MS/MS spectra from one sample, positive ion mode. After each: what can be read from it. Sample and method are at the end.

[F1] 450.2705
+ (up to 10%) at m/z 83.0858 [C6H11+],107.0857 [C8H11+],153.0913 [C9H13O2+],228.1316,416.2371.
++ (10 to 40%) at m/z 97.1014 [C7H13+],171.1019 [C9H15O3+],246.1420,397.2231 [C21H33O7+ (loss of 2 H2O + NH3)],415.2334 [C21H35O8+ (loss of H2O + NH3)].
+++ (over 40%) at m/z 125.0963 [C8H13O+],189.1124 [C9H17O4+],227.1283 [C12H19O4+],245.1386 [C12H21O5+].
Annotation: Tentative composition C21H40NO9+. tR 183 s.

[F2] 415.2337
+ (up to 10%) at m/z 81.0702 [C6H9+],126.0997,135.0806 [C9H11O+],153.0913 [C9H13O2+].
++ (10 to 40%) at m/z 55.0548 [C4H7+],67.0547 [C5H7+],83.0858 [C6H11+],107.0857 [C8H11+],171.1018 [C9H15O3+],227.1282 [C12H19O4+ (loss of C9H16O4)],415.2339 [C21H35O8+ precursor].
+++ (over 40%) at m/z 97.1014 [C7H13+],125.0963 [C8H13O+],189.1124 [C9H17O4+].
Annotation: Ion formula C21H35O8+; adduct and structure open. tR 184 s.

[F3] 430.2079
+ (up to 10%) at m/z 105.0337 [C7H5O+],113.0599 [C6H9O2+],150.0634,159.0656,203.0917 [C9H15O5+],247.1178 [C11H19O6+ (loss of C9H13NO3)],307.1175.
++ (10 to 40%) at m/z 89.0599 [C4H9O2+],115.0392 [C5H7O3+],193.0863 [C11H13O3+].
+++ (over 40%) at m/z 149.0601 [C9H9O2+].
Annotation: Ion C20H32NO9+, likely [M+NH4]+ of C20H28O9; structure open. Class: Benzene and substituted derivatives. tR 184 s.
Ranked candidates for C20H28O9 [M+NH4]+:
O=C(CCCC(=O)OCCOCCOC(=O)c1ccccc1)OCCOCCO (in silico), p=0.12
none of these, p=0.88

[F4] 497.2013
++ (10 to 40%) at m/z 95.0493 [C6H7O+],95.0857 [C7H11+],99.0443 [C5H7O2+],107.0858 [C8H11+],125.0962 [C8H13O+],131.0857 [C10H11+],133.1015 [C10H13+],157.1014 [C12H13+],175.1121 [C12H15O+],317.1356 [C16H22NaO5+ (loss of C6H12O6)],377.1583.
+++ (over 40%) at m/z 117.0701 [C9H9+],437.1786 [C20H30NaO9+ (loss of C2H4O2)],497.1999 [C22H34NaO11+ precursor].
Annotation: Ion C22H34NaO11+, likely [M+Na]+ of C22H34O11; structure open. tR 185 s.

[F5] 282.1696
++ (10 to 40%) at m/z 81.0702 [C6H9+],95.0856 [C7H11+ (loss of C8H13NO4)],99.0443 [C5H7O2+ (loss of C10H17NO2)],107.0856 [C8H11+ (loss of C7H13NO4)],109.1014 [C8H13+ (loss of C7H11NO4)],123.0806 [C8H11O+ (loss of C7H13NO3)],139.0755 [C8H11O2+ (loss of C7H13NO2)],207.1019 [C12H15O3+ (loss of C3H9NO)],247.1331 [C15H19O3+ (loss of H2O + NH3)],265.1446 [C15H21O4+ (loss of NH3)],265.1798.
+++ (over 40%) at m/z 89.0599,107.0493 [C7H7O+ (loss of C8H17NO3)],133.0861.
Annotation: Ion C15H24NO4+, likely [M+NH4]+ of C15H20O4; structure open. tR 186 s.

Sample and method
Organism: Homo sapiens
Acquired on: Q Exactive
Study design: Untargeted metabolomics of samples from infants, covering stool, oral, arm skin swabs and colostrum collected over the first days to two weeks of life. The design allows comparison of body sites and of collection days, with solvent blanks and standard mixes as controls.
Extract: ethanol-water (9:1)
Material: feces
Method: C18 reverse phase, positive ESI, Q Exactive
Time: day 7
Keywords: SEED, untargeted metabolomics, fecal
